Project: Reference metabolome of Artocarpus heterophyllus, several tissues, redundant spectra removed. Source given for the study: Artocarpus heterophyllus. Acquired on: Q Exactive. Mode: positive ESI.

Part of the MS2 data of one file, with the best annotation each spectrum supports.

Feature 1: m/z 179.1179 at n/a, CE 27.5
60.082/55 C3H10N+, 94.066/1000 C6H8N+ (C4H7NO lost), 95.050/47 C6H7O+ (C4H8N2 lost), 95.069/23, 137.071/36,
179.118/117 precursor
Annotation?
The ion is C10H15N2O+. Likely class: Benzene and substituted derivatives.

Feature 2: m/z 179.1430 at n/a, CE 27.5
55.055/293 C4H7+, 67.055/1000 C5H7+, 79.055/626 C6H7+, 81.034/208 C5H5O+ (C7H14 lost), 81.071/866 C6H9+ (C6H10O lost),
83.050/361 C5H7O+ (C7H12 lost), 91.055/565 C7H7+ (C5H12O lost), 93.070/430 C7H9+ (C5H10O lost), 95.086/652 C7H11+ (C5H8O lost), 97.065/321 C6H9O+ (C6H10 lost),
105.070/270 C8H9+ (C4H10O lost), 119.086/305 C9H11+ (C3H8O lost), 133.101/158 C10H13+ (C2H6O lost), 179.143/396 precursor
What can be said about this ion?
The ion is C12H19O+.

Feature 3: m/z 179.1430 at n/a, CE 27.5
55.055/281 C4H7+, 67.055/1000 C5H7+, 79.055/637 C6H7+, 81.034/205 C5H5O+ (C7H14 lost), 81.071/831 C6H9+ (C6H10O lost),
83.050/317 C5H7O+ (C7H12 lost), 91.055/518 C7H7+ (C5H12O lost), 93.070/401 C7H9+ (C5H10O lost), 95.086/687 C7H11+ (C5H8O lost), 97.065/309 C6H9O+ (C6H10 lost),
105.070/248 C8H9+ (C4H10O lost), 119.086/313 C9H11+ (C3H8O lost), 133.101/165 C10H13+ (C2H6O lost), 179.143/359 precursor
What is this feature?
The ion is C12H19O+.

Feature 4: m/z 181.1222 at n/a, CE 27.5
57.071/229 C4H9+, 79.055/113 C6H7+, 83.050/504 C5H7O+ (C6H10O lost), 93.070/95 C7H9+ (C4H8O2 lost), 95.050/182 C6H7O+ (C5H10O lost),
97.065/269 C6H9O+ (C5H8O lost), 107.086/116 C8H11+ (C3H6O2 lost), 116.986/107, 121.101/144 C9H13+ (C2H4O2 lost), 125.060/608 C7H9O2+ (C4H8 lost),
134.997/175, 145.101/100 C11H13+ (2 H2O lost), 163.112/1000 C11H15O+ (H2O lost), 181.122/222 precursor
Which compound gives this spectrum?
Ion C11H17O2+, likely [M+H]+ of C11H16O2; structure open.

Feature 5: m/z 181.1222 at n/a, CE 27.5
57.071/187 C4H9+, 79.055/104 C6H7+, 83.050/515 C5H7O+ (C6H10O lost), 93.071/97 C7H9+ (C4H8O2 lost), 95.050/183 C6H7O+ (C5H10O lost),
97.065/230 C6H9O+ (C5H8O lost), 107.086/131 C8H11+ (C3H6O2 lost), 116.986/166, 121.101/159 C9H13+ (C2H4O2 lost), 125.060/605 C7H9O2+ (C4H8 lost),
134.997/322, 145.101/138 C11H13+ (2 H2O lost), 163.112/1000 C11H15O+ (H2O lost), 181.122/243 precursor
Which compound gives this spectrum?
The ion is C11H17O2+.

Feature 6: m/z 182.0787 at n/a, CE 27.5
58.066/12 C3H8N+, 88.076/10 C4H10NO+ (C3H3NaO2 lost), 95.011/5, 110.058/219 C4H9NNaO+ (C3H4O2 lost), 136.073/5,
138.089/9 C6H13NNaO+ (CO2 lost), 164.069/8, 182.079/1000 precursor
Which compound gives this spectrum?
Ion C7H13NNaO3+, likely [M+Na]+ of C7H13NO3; structure open. Likely class: Carboxylic acids and derivatives.

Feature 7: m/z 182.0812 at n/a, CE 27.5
67.055/264 C5H7+, 79.055/363 C6H7+, 81.071/456 C6H9+, 95.050/189 C6H7O+ (C3H5NO2 lost), 97.065/108 C6H9O+ (C3H3NO2 lost),
108.081/709 C7H10N+ (C2H2O3 lost), 109.065/108 C7H9O+ (C2H3NO2 lost), 125.060/337 C7H9O2+ (C2H3NO lost), 126.055/378 C6H8NO2+ (C3H4O lost), 126.092/233 C7H12NO+ (C2O2 lost),
136.076/1000 C8H10NO+ (CH2O2 lost), 154.086/303 C8H12NO2+ (CO lost), 164.071/854 C9H10NO2+ (H2O lost), 182.081/785 precursor
Which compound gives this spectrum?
Ion C9H12NO3+, likely [M+H]+ of C9H11NO3; structure open.

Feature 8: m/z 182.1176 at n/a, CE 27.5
56.966/42, 68.050/211 C4H6N+, 69.034/99 C4H5O+, 87.045/561 C4H7O2+ (C6H9N lost), 95.050/63 C6H7O+ (C4H9NO lost),
96.081/445 C6H10N+ (C4H6O2 lost), 98.985/75, 105.034/51 C7H5O+ (C3H11NO lost), 108.081/84 C7H10N+ (C3H6O2 lost), 134.996/64,
136.076/232 C8H10NO+ (C2H6O lost), 146.097/80 C10H12N+ (2 H2O lost), 164.107/1000 C10H14NO+ (H2O lost), 182.118/426 precursor
Which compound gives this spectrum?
Ion C10H16NO2+, likely [M+H]+ of C10H15NO2; structure open.

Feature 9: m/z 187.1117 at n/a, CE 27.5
91.055/35 C7H7+ (C6H8O lost), 105.070/80 C8H9+ (C5H6O lost), 117.070/48 C9H9+ (C4H6O lost), 119.086/145 C9H11+ (C4H4O lost), 128.062/28,
129.070/174 C10H9+ (C3H6O lost), 131.086/100 C10H11+ (C3H4O lost), 143.086/23 C11H11+ (C2H4O lost), 144.093/250 C11H12+•, 159.081/25 C11H11O+ (C2H4 lost),
159.117/314 C12H15+ (CO lost), 169.101/23 C13H13+ (H2O lost), 172.088/123 C12H12O+•, 187.112/1000 precursor
Identity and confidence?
The ion is C13H15O+.

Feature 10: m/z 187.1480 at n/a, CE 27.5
67.055/121 C5H7+, 79.055/84 C6H7+, 81.071/66 C6H9+, 91.055/264 C7H7+ (C7H12 lost), 93.070/80 C7H9+ (C7H10 lost),
105.070/237 C8H9+ (C6H10 lost), 117.070/249 C9H9+ (C5H10 lost), 119.086/211 C9H11+ (C5H8 lost), 129.070/73 C10H9+ (C4H10 lost), 130.078/79,
131.086/629 C10H11+ (C4H8 lost), 145.101/1000 C11H13+ (C3H6 lost), 159.117/202 C12H15+ (C2H4 lost), 187.148/762 precursor
Best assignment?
The ion is C14H19+.

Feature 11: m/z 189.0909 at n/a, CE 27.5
91.055/340 C7H7+ (C5H6O2 lost), 105.070/187 C8H9+ (C4H4O2 lost), 119.050/82 C8H7O+ (C4H6O lost), 119.086/165 C9H11+ (C3H2O2 lost), 128.062/180 C10H8+•,
133.101/74 C10H13+ (C2O2 lost), 135.044/97 C8H7O2+ (C4H6 lost), 143.086/159 C11H11+ (CH2O2 lost), 147.044/668 C9H7O2+ (C3H6 lost), 147.080/1000 C10H11O+ (C2H2O lost),
161.096/130 C11H13O+ (CO lost), 171.080/291 C12H11O+ (H2O lost), 174.068/78, 189.091/733 precursor
Which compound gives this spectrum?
The ion is C12H13O2+.

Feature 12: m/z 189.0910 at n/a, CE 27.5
91.055/419 C7H7+ (C5H6O2 lost), 105.070/232 C8H9+ (C4H4O2 lost), 119.049/80 C8H7O+ (C4H6O lost), 119.086/197 C9H11+ (C3H2O2 lost), 128.062/211 C10H8+•,
133.101/102 C10H13+ (C2O2 lost), 135.044/93 C8H7O2+ (C4H6 lost), 143.086/178 C11H11+ (CH2O2 lost), 147.044/708 C9H7O2+ (C3H6 lost), 147.080/1000 C10H11O+ (C2H2O lost),
161.096/171 C11H13O+ (CO lost), 171.080/279 C12H11O+ (H2O lost), 174.068/122 C11H10O2+•, 189.091/742 precursor
Best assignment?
The ion is C12H13O2+.

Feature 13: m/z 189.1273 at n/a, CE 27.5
67.055/186 C5H7+, 79.055/195 C6H7+, 91.055/807 C7H7+ (C6H10O lost), 105.070/423 C8H9+ (C5H8O lost), 117.070/168 C9H9+ (C4H8O lost),
119.086/254 C9H11+ (C4H6O lost), 129.070/386 C10H9+ (C3H8O lost), 133.101/205 C10H13+ (C3H4O lost), 143.086/244 C11H11+ (C2H6O lost), 145.101/331 C11H13+ (C2H4O lost),
147.080/194 C10H11O+ (C3H6 lost), 161.132/148 C12H17+ (CO lost), 171.117/554 C13H15+ (H2O lost), 189.127/1000 precursor
Best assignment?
Level 3: related to the [M+H-2H2O]+ ion of Dihydrojasmonic Acid, CCCCCC1C(=O)CCC1CC(=O)O, with +C (+12.0000 Da). Ion formula C13H17O+. The scaffold is a hypothesis.

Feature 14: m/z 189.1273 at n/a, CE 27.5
91.055/105 C7H7+ (C6H10O lost), 105.070/140 C8H9+ (C5H8O lost), 119.086/279 C9H11+ (C4H6O lost), 131.086/85 C10H11+ (C3H6O lost), 141.070/196 C11H9+ (C2H8O lost),
143.086/90 C11H11+ (C2H6O lost), 145.101/239 C11H13+ (C2H4O lost), 147.080/118 C10H11O+ (C3H6 lost), 147.117/194 C11H15+ (C2H2O lost), 156.093/909 C12H12+•,
159.117/214 C12H15+ (CH2O lost), 171.117/899 C13H15+ (H2O lost), 174.104/120 C12H14O+•, 189.127/1000 precursor
What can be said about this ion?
The ion is C13H17O+.

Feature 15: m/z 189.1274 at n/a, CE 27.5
67.055/191 C5H7+, 79.055/214 C6H7+, 91.055/880 C7H7+ (C6H10O lost), 105.070/434 C8H9+ (C5H8O lost), 117.070/169 C9H9+ (C4H8O lost),
119.086/245 C9H11+ (C4H6O lost), 129.070/413 C10H9+ (C3H8O lost), 133.101/196 C10H13+ (C3H4O lost), 143.086/219 C11H11+ (C2H6O lost), 145.101/307 C11H13+ (C2H4O lost),
147.081/152 C10H11O+ (C3H6 lost), 147.117/138 C11H15+ (C2H2O lost), 171.117/521 C13H15+ (H2O lost), 189.127/1000 precursor
Identity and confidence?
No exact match. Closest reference: Dihydrojasmonic Acid, CCCCCC1C(=O)CCC1CC(=O)O ([M+H-2H2O]+ 177.1274), shifted by +12.0000 (+C). Ion formula C13H17O+. The link is tentative.

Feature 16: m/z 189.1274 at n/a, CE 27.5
91.055/105 C7H7+ (C6H10O lost), 105.070/235 C8H9+ (C5H8O lost), 117.070/93 C9H9+ (C4H8O lost), 119.086/298 C9H11+ (C4H6O lost), 131.085/117 C10H11+ (C3H6O lost),
141.070/179 C11H9+ (C2H8O lost), 143.086/102 C11H11+ (C2H6O lost), 145.101/227 C11H13+ (C2H4O lost), 147.117/207 C11H15+ (C2H2O lost), 156.093/821 C12H12+•,
159.117/223 C12H15+ (CH2O lost), 171.117/908 C13H15+ (H2O lost), 174.104/114 C12H14O+•, 189.127/1000 precursor
Which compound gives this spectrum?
The ion is C13H17O+.

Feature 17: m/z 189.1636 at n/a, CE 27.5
67.055/268 C5H7+, 69.071/125 C5H9+, 79.055/351 C6H7+, 81.071/399 C6H9+, 91.055/623 C7H7+ (C7H14 lost),
93.070/392 C7H9+ (C7H12 lost), 95.086/492 C7H11+ (C7H10 lost), 105.070/590 C8H9+ (C6H12 lost), 107.086/384 C8H11+ (C6H10 lost), 119.086/432 C9H11+ (C5H10 lost),
121.101/392 C9H13+ (C5H8 lost), 133.101/544 C10H13+ (C4H8 lost), 147.117/311 C11H15+ (C3H6 lost), 189.164/1000 precursor
Identity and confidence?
The ion is C14H21+.

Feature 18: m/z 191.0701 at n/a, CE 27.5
65.039/284 C5H5+, 79.055/101 C6H7+, 91.055/171 C7H7+, 93.034/831 C6H5O+ (C5H6O2 lost), 103.055/692 C8H7+ (C3H4O3 lost),
105.070/119 C8H9+ (C3H2O3 lost), 120.057/128 C8H8O+•, 131.049/161 C9H7O+ (C2H4O2 lost), 135.044/104 C8H7O2+ (C3H4O lost), 148.052/145 C9H8O2+•,
161.060/337 C10H9O2+ (CH2O lost), 163.075/141 C10H11O2+ (CO lost), 176.047/381 C10H8O3+•, 191.070/1000 precursor
Best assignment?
The ion is C11H11O3+.
Chance of each structure for C11H12O4 [M+H-H2O]+: Sinapaldehyde, COc1cc(C=CC=O)cc(OC)c1O, p=0.11; Cladobotrin II, CC=Cc1oc(=O)c(C)c(OC)c1C=O, p=0.05; not listed, p=0.84

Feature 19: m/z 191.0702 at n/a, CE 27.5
79.055/86 C6H7+, 83.050/101 C5H7O+, 91.055/248 C7H7+, 105.070/98 C8H9+ (C3H2O3 lost), 107.086/160 C8H11+ (C3O3 lost),
115.055/88 C9H7+ (C2H4O3 lost), 117.070/181 C9H9+ (C2H2O3 lost), 119.086/164 C9H11+ (C2O3 lost), 131.086/88, 132.057/137 C9H8O+•,
135.081/184 C9H11O+ (C2O2 lost), 145.065/90 C10H9O+ (CH2O2 lost), 163.075/115 C10H11O2+ (CO lost), 191.070/1000 precursor
Annotation?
The ion is C11H11O3+.

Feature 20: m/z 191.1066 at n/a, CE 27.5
79.055/103 C6H7+, 91.055/21, 95.050/34, 107.050/51 C7H7O+ (C5H8O lost), 135.044/1000 C8H7O2+ (C4H8 lost),
136.047/24, 191.107/213 precursor
Identity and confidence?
The ion is C12H15O2+.
Chance of each structure for C12H14O2 [M+H]+: 3-Dimethylallyl-4-hydroxybenzaldehyde, CC(C)=CCc1cc(C=O)ccc1O, p=0.44; CC(C)=CCC1=C(C)C(=O)C=CC1=O, p=0.06; not listed, p=0.50

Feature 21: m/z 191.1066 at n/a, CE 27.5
53.039/23, 56.966/168, 79.055/151 C6H7+, 91.055/43 C7H7+, 95.050/59 C6H7O+ (C6H8O lost),
107.050/425 C7H7O+ (C5H8O lost), 108.053/27, 135.044/1000 C8H7O2+ (C4H8 lost), 145.101/22, 149.060/21,
160.050/20, 191.107/151 precursor
What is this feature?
The ion is C12H15O2+.
Chance of each structure for C12H14O2 [M+H]+: 3-Dimethylallyl-4-hydroxybenzaldehyde, CC(C)=CCc1cc(C=O)ccc1O, p=0.44; CC(C)=CCC1=C(C)C(=O)C=CC1=O, p=0.06; not listed, p=0.50

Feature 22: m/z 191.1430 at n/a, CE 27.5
67.055/339 C5H7+, 71.050/232 C4H7O+, 91.055/317 C7H7+, 105.070/484 C8H9+ (C5H10O lost), 107.086/584 C8H11+ (C5H8O lost),
109.065/271 C7H9O+ (C6H10 lost), 109.102/1000 C8H13+ (C5H6O lost), 121.101/423 C9H13+ (C4H6O lost), 131.086/601 C10H11+ (C3H8O lost), 133.101/297 C10H13+ (C3H6O lost),
135.044/226, 135.080/860 C9H11O+ (C4H8 lost), 173.133/547 C13H17+ (H2O lost), 191.143/919 precursor
Annotation?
The ion is C13H19O+.
Chance of each structure for C13H18O [M+H]+: 4-(2,6,6-trimethylcyclohex-2-en-1-ylidene)but-3-en-2-one, CC(=O)C=C=C1C(C)=CCCC1(C)C, p=0.23; 4-(6,6-dimethyl-2-bicyclo[3.1.1]hept-2-enyl)but-3-en-2-one, CC(=O)C=CC1=CCC2CC1C2(C)C, p=0.08; not listed, p=0.69

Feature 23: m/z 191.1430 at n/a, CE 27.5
79.055/184 C6H7+, 91.055/285 C7H7+, 93.070/288 C7H9+ (C6H10O lost), 105.070/562 C8H9+ (C5H10O lost), 107.086/386 C8H11+ (C5H8O lost),
119.086/223 C9H11+ (C4H8O lost), 121.101/244 C9H13+ (C4H6O lost), 131.086/526 C10H11+ (C3H8O lost), 133.101/1000 C10H13+ (C3H6O lost), 135.080/232 C9H11O+ (C4H8 lost),
145.101/268 C11H13+ (C2H6O lost), 160.051/278, 173.133/584 C13H17+ (H2O lost), 191.143/785 precursor
What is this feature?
The ion is C13H19O+.

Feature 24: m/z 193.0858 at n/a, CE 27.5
79.055/392 C6H7+, 91.055/277 C7H7+, 95.050/145 C6H7O+ (C5H6O2 lost), 103.055/258 C8H7+ (C3H6O3 lost), 105.070/1000 C8H9+ (C3H4O3 lost),
107.050/161 C7H7O+ (C4H6O2 lost), 115.054/124 C9H7+ (C2H6O3 lost), 118.042/221 C8H6O+•, 133.065/742 C9H9O+ (C2H4O2 lost), 137.060/244 C8H9O2+ (C3H4O lost),
150.068/253 C9H10O2+•, 161.060/163 C10H9O2+ (CH4O lost), 165.091/404 C10H13O2+ (CO lost), 193.086/346 precursor
Identity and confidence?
The ion is C11H13O3+.

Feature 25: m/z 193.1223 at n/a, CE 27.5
55.055/86 C4H7+, 67.055/266 C5H7+, 79.055/195 C6H7+, 81.034/1000 C5H5O+, 81.071/132 C6H9+,
83.086/106 C6H11+, 91.055/249 C7H7+, 93.070/129 C7H9+, 95.050/384 C6H7O+ (C6H10O lost), 105.070/178 C8H9+ (C4H8O2 lost),
119.086/101 C9H11+ (C3H6O2 lost), 129.070/87 C10H9+ (C2H8O2 lost), 133.101/118 C10H13+ (C2H4O2 lost), 193.122/81 precursor
Best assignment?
The ion is C12H17O2+.

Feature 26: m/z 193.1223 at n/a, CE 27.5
67.055/310 C5H7+, 79.055/279 C6H7+, 81.034/1000 C5H5O+, 81.071/186 C6H9+, 91.055/442 C7H7+,
93.070/217 C7H9+, 95.050/429 C6H7O+ (C6H10O lost), 105.070/422 C8H9+ (C4H8O2 lost), 119.086/152 C9H11+ (C3H6O2 lost), 133.065/204 C9H9O+ (C3H8O lost),
133.101/365 C10H13+ (C2H4O2 lost), 147.117/149 C11H15+ (CH2O2 lost), 175.112/176 C12H15O+ (H2O lost), 193.122/188 precursor
Identity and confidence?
The ion is C12H17O2+.

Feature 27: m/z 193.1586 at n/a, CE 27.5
67.055/421 C5H7+, 79.055/341 C6H7+, 81.034/1000 C5H5O+, 91.055/348 C7H7+, 95.050/490 C6H7O+ (C7H14 lost),
105.070/969 C8H9+ (C5H12O lost), 109.102/446 C8H13+ (C5H8O lost), 119.086/425 C9H11+ (C4H10O lost), 133.028/384, 133.065/580,
133.101/470 C10H13+ (C3H8O lost), 151.039/333, 161.061/409, 193.159/428 precursor
What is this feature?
The ion is C13H21O+.
Chance of each structure for C13H20O [M+H]+: 2,4,7-Tridecatrienal, CCCCCC=CCC=CC=CC=O, p=0.07; C=CCCCCCCCc1ccco1 (in silico), p=0.07; not listed, p=0.86

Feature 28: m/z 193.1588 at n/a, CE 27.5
67.055/283 C5H7+, 79.055/223 C6H7+, 81.034/1000 C5H5O+, 81.071/189 C6H9+, 91.055/242 C7H7+,
93.070/155 C7H9+, 95.050/394 C6H7O+ (C7H14 lost), 95.086/148 C7H11+ (C6H10O lost), 105.070/329 C8H9+ (C5H12O lost), 107.086/230 C8H11+ (C5H10O lost),
119.086/190 C9H11+ (C4H10O lost), 133.065/139, 133.101/221 C10H13+ (C3H8O lost), 193.159/162 precursor
Best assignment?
The ion is C13H21O+.
Chance of each structure for C13H20O [M+H]+: 2,4,7-Tridecatrienal, CCCCCC=CCC=CC=CC=O, p=0.07; C=CCCCCCCCc1ccco1 (in silico), p=0.07; not listed, p=0.86

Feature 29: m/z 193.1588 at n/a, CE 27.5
81.071/319 C6H9+, 95.086/616 C7H11+ (C6H10O lost), 105.070/355 C8H9+ (C5H12O lost), 107.086/414 C8H11+ (C5H10O lost), 109.065/470 C7H9O+ (C6H12 lost),
109.102/721 C8H13+ (C5H8O lost), 119.086/616 C9H11+ (C4H10O lost), 121.101/576 C9H13+ (C4H8O lost), 123.081/443 C8H11O+ (C5H10 lost), 133.101/633 C10H13+ (C3H8O lost),
135.117/512 C10H15+ (C3H6O lost), 137.096/334 C9H13O+ (C4H8 lost), 175.148/808 C13H19+ (H2O lost), 193.159/1000 precursor
What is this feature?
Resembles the [M+H-2H2O]+ spectrum of 12-Hydroxy lauric acid (O=C(O)CCCCCCCCCCCO, m/z 181.1587); the precursor differs by +C. Ion formula C13H21O+. The scaffold is a hypothesis.

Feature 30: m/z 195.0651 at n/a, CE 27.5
79.055/52 C6H7+, 91.055/61 C7H7+, 107.049/139 C7H7O+ (C3H4O3 lost), 110.060/181, 111.044/66 C6H7O2+ (C4H4O2 lost),
125.060/125 C7H9O2+ (C3H2O2 lost), 135.044/52 C8H7O2+ (C2H4O2 lost), 138.031/55, 141.054/52 C7H9O3+ (C3H2O lost), 145.028/49 C9H5O2+ (CH6O2 lost),
153.055/1000 C8H9O3+ (C2H2O lost), 167.070/62 C9H11O3+ (CO lost), 177.055/64 C10H9O3+ (H2O lost), 195.065/476 precursor
Identity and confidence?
The ion is C10H11O4+.

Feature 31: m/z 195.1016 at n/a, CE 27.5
79.055/145 C6H7+, 91.055/93 C7H7+, 93.034/72 C6H5O+, 103.055/287 C8H7+ (C3H8O3 lost), 105.070/155 C8H9+ (C3H6O3 lost),
107.050/671 C7H7O+ (C4H8O2 lost), 111.044/74 C6H7O2+ (C5H8O lost), 135.081/266 C9H11O+ (C2H4O2 lost), 139.039/313 C7H7O3+ (C4H8 lost), 145.029/71,
154.062/1000 C8H10O3+•, 163.075/333 C10H11O2+ (CH4O lost), 167.071/73 C9H11O3+ (C2H4 lost), 177.055/74
Which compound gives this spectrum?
Ion C11H15O3+, likely [M+H]+ of C11H14O3; structure open.
Chance of each structure for C11H14O3 [M+H]+: Methoxyeugenol, C=CCc1cc(OC)c(O)c(OC)c1, p=0.49; not listed, p=0.51

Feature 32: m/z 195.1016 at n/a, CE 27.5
79.055/176 C6H7+, 81.071/103 C6H9+, 91.055/129 C7H7+, 95.086/99 C7H11+, 103.055/178 C8H7+ (C3H8O3 lost),
105.070/154 C8H9+ (C3H6O3 lost), 107.050/1000 C7H7O+ (C4H8O2 lost), 107.086/84 C8H11+ (C3H4O3 lost), 115.055/101 C9H7+ (C2H8O3 lost), 135.081/255 C9H11O+ (C2H4O2 lost),
137.133/100, 139.039/129 C7H7O3+ (C4H8 lost), 154.063/425 C8H10O3+•, 163.075/397 C10H11O2+ (CH4O lost)
Which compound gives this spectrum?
Ion C11H15O3+, likely [M+H]+ of C11H14O3; structure open.
Chance of each structure for C11H14O3 [M+H]+: Methoxyeugenol, C=CCc1cc(OC)c(O)c(OC)c1, p=0.49; not listed, p=0.51

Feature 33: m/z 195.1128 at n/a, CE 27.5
65.039/49 C5H5+, 92.050/104 C6H6N+, 93.034/24, 110.060/1000 C6H8NO+ (C4H7NO lost), 111.044/68 C6H7O2+ (C4H8N2 lost),
195.114/28 precursor
What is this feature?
Ion C10H15N2O2+, likely [M+H]+ of C10H14N2O2; structure open. Likely class: Benzene and substituted derivatives.
Chance of each structure for C10H14N2O2 [M+H]+: 1-(2-hydroxyphenyl)-3-propylurea, CCCNC(=O)Nc1ccccc1O, p=0.25; (2-aminophenyl) N-propylcarbamate, CCCNC(=O)Oc1ccccc1N, p=0.05; 1-(2-hydroxyphenyl)-3-propan-2-ylurea, CC(C)NC(=O)Nc1ccccc1O (in silico), p=0.05; not listed, p=0.65
